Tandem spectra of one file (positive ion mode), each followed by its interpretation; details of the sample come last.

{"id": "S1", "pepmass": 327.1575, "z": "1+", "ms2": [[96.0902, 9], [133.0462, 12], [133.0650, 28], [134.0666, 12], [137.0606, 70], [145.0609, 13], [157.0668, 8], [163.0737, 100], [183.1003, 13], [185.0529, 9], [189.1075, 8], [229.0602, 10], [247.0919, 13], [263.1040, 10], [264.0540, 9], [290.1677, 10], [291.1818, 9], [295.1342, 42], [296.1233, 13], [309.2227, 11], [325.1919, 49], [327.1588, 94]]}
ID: Composition C20H23O4+; not identified further. tR 3.0 min.
Structure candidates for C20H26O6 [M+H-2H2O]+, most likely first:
- Secoisolariciresinol, COc1cc(CC(CO)C(CO)Cc2ccc(O)c(OC)c2)ccc1O (0.30)
- not listed (0.70)
Peak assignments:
- 133.0650: C9H9O+
- 137.0606: C8H9O2+
- 163.0737: C10H11O2+
- 183.1003: C10H15O3+
- 263.1040: C18H15O2+
- 295.1342: C19H19O3+
- 327.1588: precursor

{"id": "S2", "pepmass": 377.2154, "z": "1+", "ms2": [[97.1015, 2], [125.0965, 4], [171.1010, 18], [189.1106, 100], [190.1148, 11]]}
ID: Composition C18H33O8+; not identified further. Class: Fatty Acyls. tR 3.1 min.
Peak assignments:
- 171.1010: C9H15O3+
- 189.1106: C9H17O4+

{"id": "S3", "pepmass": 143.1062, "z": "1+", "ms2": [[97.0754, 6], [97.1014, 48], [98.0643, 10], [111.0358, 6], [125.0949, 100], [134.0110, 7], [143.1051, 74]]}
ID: Ion C8H15O2+, likely [M+H]+ of C8H14O2; structure open. Class: Lactones. tR 3.3 min.
Structure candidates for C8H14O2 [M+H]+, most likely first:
- CCCC1CCCC(=O)O1 (0.20)
- gamma-Octanolactone, CCCCC1CCC(=O)O1 (0.12)
- not listed (0.68)
Peak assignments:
- 97.1014: C7H13+
- 125.0949: C8H13O+
- 143.1051: precursor

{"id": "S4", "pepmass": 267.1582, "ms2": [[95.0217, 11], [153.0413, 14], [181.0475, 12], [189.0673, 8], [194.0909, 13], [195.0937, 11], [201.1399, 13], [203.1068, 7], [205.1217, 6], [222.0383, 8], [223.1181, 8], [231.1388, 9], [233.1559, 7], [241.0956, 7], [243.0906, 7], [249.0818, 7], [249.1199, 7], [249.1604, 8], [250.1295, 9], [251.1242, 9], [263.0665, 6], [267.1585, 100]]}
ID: Unassigned. tR 3.4 min.

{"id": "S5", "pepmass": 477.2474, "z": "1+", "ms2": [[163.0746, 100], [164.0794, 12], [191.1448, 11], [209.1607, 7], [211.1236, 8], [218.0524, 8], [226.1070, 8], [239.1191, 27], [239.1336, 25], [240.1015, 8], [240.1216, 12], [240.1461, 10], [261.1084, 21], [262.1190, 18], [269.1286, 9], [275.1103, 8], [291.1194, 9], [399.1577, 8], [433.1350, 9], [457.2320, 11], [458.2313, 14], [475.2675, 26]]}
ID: Ion C26H37O8+, likely [2M+H]+ of C13H18O4; structure open. Class: Benzene and substituted derivatives. Another ion of the same compound would help confirm this. tR 4.0 min.
Peak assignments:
- 163.0746: C10H11O2+
- 191.1448: C13H19O+
- 275.1103: C12H19O7+
- 291.1194: C16H19O5+

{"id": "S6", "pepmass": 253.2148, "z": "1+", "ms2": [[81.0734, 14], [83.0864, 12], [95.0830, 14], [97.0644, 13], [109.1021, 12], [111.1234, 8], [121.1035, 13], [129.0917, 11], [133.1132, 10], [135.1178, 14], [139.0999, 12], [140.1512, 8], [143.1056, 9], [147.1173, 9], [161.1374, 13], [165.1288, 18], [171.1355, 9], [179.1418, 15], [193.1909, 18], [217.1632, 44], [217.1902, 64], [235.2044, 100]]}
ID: Composition C16H29O2+; not identified further. tR 5.5 min.
Structure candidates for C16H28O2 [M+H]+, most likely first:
- 5-dodec-3-enyloxolan-2-one, CCCCCCCCC=CCCC1CCC(=O)O1 (0.20)
- not listed (0.80)
Peak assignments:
- 83.0864: C6H11+
- 97.0644: C6H9O+
- 109.1021: C8H13+
- 129.0917: C7H13O2+
- 135.1178: C10H15+
- 143.1056: C8H15O2+
- 165.1288: C11H17O+
- 179.1418: C12H19O+
- 235.2044: C16H27O+

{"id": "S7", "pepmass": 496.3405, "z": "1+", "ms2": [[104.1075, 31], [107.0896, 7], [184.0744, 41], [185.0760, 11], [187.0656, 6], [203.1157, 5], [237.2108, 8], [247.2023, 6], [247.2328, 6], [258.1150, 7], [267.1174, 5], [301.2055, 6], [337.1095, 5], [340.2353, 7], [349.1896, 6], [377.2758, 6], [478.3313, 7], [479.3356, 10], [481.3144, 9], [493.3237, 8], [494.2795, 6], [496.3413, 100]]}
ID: lysophosphatidylcholine; LPC 16:0; C24H50NO7P; [M+H]+. Branching and the place of the chain on the backbone are not determined. tR 5.8 min.
Peak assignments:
- 104.1075: C5H14NO+
- 478.3313: C24H49NO6P+
- 496.3413: precursor

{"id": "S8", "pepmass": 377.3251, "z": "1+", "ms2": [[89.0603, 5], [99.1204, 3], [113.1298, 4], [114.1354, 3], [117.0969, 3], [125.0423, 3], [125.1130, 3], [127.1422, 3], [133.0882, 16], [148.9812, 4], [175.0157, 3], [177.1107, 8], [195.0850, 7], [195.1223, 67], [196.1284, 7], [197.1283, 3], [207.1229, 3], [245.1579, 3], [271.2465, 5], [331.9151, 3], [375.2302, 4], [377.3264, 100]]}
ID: Ion C21H45O5+, likely [M+H]+ of C21H44O5; structure open. Class: Organooxygen compounds. tR 6.6 min.
Structure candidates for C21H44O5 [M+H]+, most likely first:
- 2-[2-[2-(2-tridecoxyethoxy)ethoxy]ethoxy]ethanol, CCCCCCCCCCCCCOCCOCCOCCOCCO (0.38)
- 1-[2-[2-[2-(2-pentoxyethoxy)ethoxy]ethoxy]ethoxy]octane, CCCCCCCCOCCOCCOCCOCCOCCCCC (0.06)
- 1-[2-[2-[2-(2-hexoxyethoxy)ethoxy]ethoxy]ethoxy]heptane, CCCCCCCOCCOCCOCCOCCOCCCCCC (0.05)
- 2-[2-[2-(2-tridecan-5-yloxyethoxy)ethoxy]ethoxy]ethanol, CCCCCCCCC(CCCC)OCCOCCOCCOCCO (0.04)
- 2-[2-[2-(2-tridecan-6-yloxyethoxy)ethoxy]ethoxy]ethanol, CCCCCCCC(CCCCC)OCCOCCOCCOCCO (0.04)
- not listed (0.43)
Peak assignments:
- 195.1223: C8H19O5+
- 207.1229: C9H19O5+
- 377.3264: precursor

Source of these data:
Source given for the study: environmental samples
Instrument: maXis
Run details: setting: semi-arid steppe facility; material: soil swab near human cadaver; treatment: cadaver decomposition; method: reverse phase C18, positive ESI, maXis II
Study: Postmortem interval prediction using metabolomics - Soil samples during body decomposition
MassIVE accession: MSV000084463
